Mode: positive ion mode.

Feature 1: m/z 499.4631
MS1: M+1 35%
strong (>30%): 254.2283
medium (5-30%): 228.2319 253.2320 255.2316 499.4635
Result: No confident match or formula. Elutes at 673 s. CE 30.

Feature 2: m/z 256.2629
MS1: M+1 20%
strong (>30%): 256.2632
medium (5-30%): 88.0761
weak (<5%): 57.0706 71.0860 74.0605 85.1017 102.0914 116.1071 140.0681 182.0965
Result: [M+H]+ of C16H33NO: Palmitamide, CCCCCCCCCCCCCCCC(N)=O, or an isomer much like it. Likely class: Fatty Acyls. Confidence 0.93. Elutes at 680 s. CE 30.
Annotated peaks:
  57.0706 = C4H9+
  71.0860 = C5H11+
  74.0605 = C3H8NO+
  85.1017 = C6H13+
  88.0761 = C4H10NO+
  102.0914 = C5H12NO+
  116.1071 = C6H14NO+
  256.2632 = C16H34NO+ precursor
Candidates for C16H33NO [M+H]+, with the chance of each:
  Palmitamide, CCCCCCCCCCCCCCCC(N)=O 0.93
  something else 0.07

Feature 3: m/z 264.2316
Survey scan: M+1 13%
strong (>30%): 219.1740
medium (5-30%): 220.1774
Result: The ion is C17H30NO+. Likely class: Benzene and substituted derivatives. Confidence 1.00. Elutes at 683 s. CE 30.
Annotated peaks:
  219.1740 = C15H23O+

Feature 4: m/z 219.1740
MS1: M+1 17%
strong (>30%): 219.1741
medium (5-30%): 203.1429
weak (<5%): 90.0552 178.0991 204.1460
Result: The ion is C15H23O+. Confidence 0.97. Elutes at 683 s. CE 30.
Annotated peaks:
  203.1429 = C14H19O+
  219.1741 = C15H23O+ precursor

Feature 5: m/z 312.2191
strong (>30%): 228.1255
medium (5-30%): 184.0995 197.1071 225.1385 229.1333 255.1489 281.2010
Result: Not annotated. Elutes at 687 s. CE 30.

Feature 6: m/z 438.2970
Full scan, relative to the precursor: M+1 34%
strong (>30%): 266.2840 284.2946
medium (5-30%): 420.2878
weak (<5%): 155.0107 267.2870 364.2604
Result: C21H44NO6P, seen as [M+H]+: LPE O-16:1. Class: ether lysophosphatidylethanolamine. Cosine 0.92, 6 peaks. Elutes at 690 s. CE 30.
Annotated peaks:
  155.0107 = C3H8O5P+
  266.2840 = C18H36N+
  284.2946 = C18H38NO+
  364.2604 = C18H39NO4P+
  420.2878 = C21H43NO5P+

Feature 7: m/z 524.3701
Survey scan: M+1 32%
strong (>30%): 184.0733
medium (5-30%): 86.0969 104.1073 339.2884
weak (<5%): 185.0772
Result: Fragments are those of a lysophosphatidylcholine. Mass fits LPC 18:0, C26H54NO7P, as [M+H]+. Elutes at 690 s. CE 30.
Annotated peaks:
  86.0969 = C5H12N+
  104.1073 = C5H14NO+
  184.0733 = C5H15NO4P+

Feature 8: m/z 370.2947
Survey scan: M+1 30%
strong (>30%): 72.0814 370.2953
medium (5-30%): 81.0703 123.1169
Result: [M+H]+, C21H39NO4, COC(=O)CCCCCCCCC(=O)OC1CC(C)(C)N(C)C(C)(C)C1, Methyl 1,2,2,6,6-pentamethyl-4-piperidinyl sebacate [level 2]. Elutes at 696 s. CE 30.
Annotated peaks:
  72.0814 = C4H10N+
  81.0703 = C6H9+
  123.1169 = C9H15+
  370.2953 = C21H40NO4+ precursor

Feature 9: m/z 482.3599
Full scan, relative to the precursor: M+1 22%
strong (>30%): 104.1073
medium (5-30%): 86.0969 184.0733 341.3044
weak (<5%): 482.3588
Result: Lipid LPC O-16:0 (C24H52NO6P, [M+H]+), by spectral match. (ether lysophosphatidylcholine). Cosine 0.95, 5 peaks. Elutes at 696 s. CE 30.
Annotated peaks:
  86.0969 = C5H12N+
  104.1073 = C5H14NO+
  184.0733 = C5H15NO4P+
  482.3588 = C24H53NO6P+ precursor

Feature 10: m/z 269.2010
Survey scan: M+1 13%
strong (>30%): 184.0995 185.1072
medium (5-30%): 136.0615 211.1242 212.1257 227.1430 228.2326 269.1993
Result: Best structure, with high confidence: 6PPD, CC(C)CC(C)Nc1ccc(Nc2ccccc2)cc1 (C18H24N2, [M+H]+). Likely class: Organonitrogen compounds. Confidence 0.93. Elutes at 700 s. CE 30.
Annotated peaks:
  184.0995 = C12H12N2+•
  185.1072 = C12H13N2+
  211.1242 = C14H15N2+
  269.1993 = C18H25N2+ precursor
Candidates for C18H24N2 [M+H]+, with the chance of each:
  6PPD, CC(C)CC(C)Nc1ccc(Nc2ccccc2)cc1 0.93
  something else 0.07

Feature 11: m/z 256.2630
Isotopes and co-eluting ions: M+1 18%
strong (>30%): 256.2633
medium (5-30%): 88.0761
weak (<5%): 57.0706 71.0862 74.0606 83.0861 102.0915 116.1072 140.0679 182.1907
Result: [M+H]+ of C16H33NO: Palmitamide, CCCCCCCCCCCCCCCC(N)=O, or an isomer much like it. Likely class: Fatty Acyls. Confidence 0.93. Elutes at 703 s. CE 30.
Annotated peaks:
  57.0706 = C4H9+
  71.0862 = C5H11+
  74.0606 = C3H8NO+
  83.0861 = C6H11+
  88.0761 = C4H10NO+
  102.0915 = C5H12NO+
  116.1072 = C6H14NO+
  182.1907 = C12H24N+
  256.2633 = C16H34NO+ precursor
Candidates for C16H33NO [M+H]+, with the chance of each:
  Palmitamide, CCCCCCCCCCCCCCCC(N)=O 0.93
  something else 0.07

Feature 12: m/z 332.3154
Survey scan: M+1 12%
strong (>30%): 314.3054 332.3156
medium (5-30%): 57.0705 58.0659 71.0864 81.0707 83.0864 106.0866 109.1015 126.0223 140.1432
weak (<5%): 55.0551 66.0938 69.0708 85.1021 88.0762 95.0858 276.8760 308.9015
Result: The ion is C19H42NO3+. Confidence 0.99. Elutes at 704 s. CE 30.
Annotated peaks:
  55.0551 = C4H7+
  57.0705 = C4H9+
  69.0708 = C5H9+
  71.0864 = C5H11+
  81.0707 = C6H9+
  83.0864 = C6H11+
  85.1021 = C6H13+
  95.0858 = C7H11+
  109.1015 = C8H13+
  314.3054 = C19H40NO2+
  332.3156 = C19H42NO3+ precursor

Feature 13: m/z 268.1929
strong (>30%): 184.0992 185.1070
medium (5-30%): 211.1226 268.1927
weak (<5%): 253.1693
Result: No annotation. Elutes at 711 s. CE 30.

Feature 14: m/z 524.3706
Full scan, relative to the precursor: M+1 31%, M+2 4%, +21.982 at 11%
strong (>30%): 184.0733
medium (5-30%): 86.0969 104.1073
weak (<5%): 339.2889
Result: Lipid: LPC 18:0 (C26H54NO7P, [M+H]+). Elutes at 716 s. CE 30.
Annotated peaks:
  86.0969 = C5H12N+
  104.1073 = C5H14NO+
  184.0733 = C5H15NO4P+

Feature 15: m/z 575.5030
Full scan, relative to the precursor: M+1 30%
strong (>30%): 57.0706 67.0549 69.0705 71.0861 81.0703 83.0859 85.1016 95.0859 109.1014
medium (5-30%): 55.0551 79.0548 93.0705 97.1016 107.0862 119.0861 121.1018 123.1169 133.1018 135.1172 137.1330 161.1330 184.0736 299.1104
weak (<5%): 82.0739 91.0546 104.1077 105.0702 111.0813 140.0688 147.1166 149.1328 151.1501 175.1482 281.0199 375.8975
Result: Likely formula C37H68O5 ([M+H-H2O]+, ion C37H67O4+). Likely class: Glycerolipids. Confidence 0.94. Elutes at 719 s. CE 30.
Annotated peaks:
  55.0551 = C4H7+
  57.0706 = C4H9+
  67.0549 = C5H7+
  69.0705 = C5H9+
  71.0861 = C5H11+
  79.0548 = C6H7+
  81.0703 = C6H9+
  83.0859 = C6H11+
  85.1016 = C6H13+
  91.0546 = C7H7+
  93.0705 = C7H9+
  95.0859 = C7H11+
  97.1016 = C7H13+
  105.0702 = C8H9+
  107.0862 = C8H11+
  109.1014 = C8H13+
  119.0861 = C9H11+
  121.1018 = C9H13+
  123.1169 = C9H15+
  133.1018 = C10H13+
  135.1172 = C10H15+
  137.1330 = C10H17+
  147.1166 = C11H15+
  161.1330 = C12H17+

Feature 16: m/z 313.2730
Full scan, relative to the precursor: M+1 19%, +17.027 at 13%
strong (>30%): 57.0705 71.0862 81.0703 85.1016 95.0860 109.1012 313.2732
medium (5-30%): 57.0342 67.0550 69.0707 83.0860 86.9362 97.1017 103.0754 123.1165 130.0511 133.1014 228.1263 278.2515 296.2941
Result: The ion is C19H37O3+. Likely class: Glycerolipids. Confidence 1.00. Elutes at 720 s. CE 30.
Annotated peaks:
  57.0342 = C3H5O+
  57.0705 = C4H9+
  67.0550 = C5H7+
  69.0707 = C5H9+
  71.0862 = C5H11+
  81.0703 = C6H9+
  83.0860 = C6H11+
  85.1016 = C6H13+
  95.0860 = C7H11+
  97.1017 = C7H13+
  103.0754 = C5H11O2+
  109.1012 = C8H13+
  123.1165 = C9H15+
  133.1014 = C10H13+
  313.2732 = C19H37O3+ precursor

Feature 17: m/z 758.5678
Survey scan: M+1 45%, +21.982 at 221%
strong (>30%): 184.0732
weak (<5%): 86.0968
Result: Likely formula C42H80NO8P ([M+H]+, ion C42H81NO8P+). Likely class: Glycerophospholipids. Confidence 0.94. Elutes at 725 s. CE 30.
Annotated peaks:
  86.0968 = C5H12N+
  184.0732 = C5H15NO4P+

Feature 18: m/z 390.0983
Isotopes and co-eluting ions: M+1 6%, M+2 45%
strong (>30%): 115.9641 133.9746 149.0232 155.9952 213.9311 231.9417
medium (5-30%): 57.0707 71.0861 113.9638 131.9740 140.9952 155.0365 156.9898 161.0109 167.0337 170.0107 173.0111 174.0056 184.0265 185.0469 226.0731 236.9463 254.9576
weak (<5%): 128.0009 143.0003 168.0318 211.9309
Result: Not annotated. Elutes at 727 s. CE 30.

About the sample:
Sample origin: Mus musculus
MS platform: Thermo Q Exactive Orbitrap
Treatment: unilateral ischemia-reperfusion (UIR)
Material: kidney
Method: positive mode
Time: day 21 after surgery
Strain: C57BL/6
Run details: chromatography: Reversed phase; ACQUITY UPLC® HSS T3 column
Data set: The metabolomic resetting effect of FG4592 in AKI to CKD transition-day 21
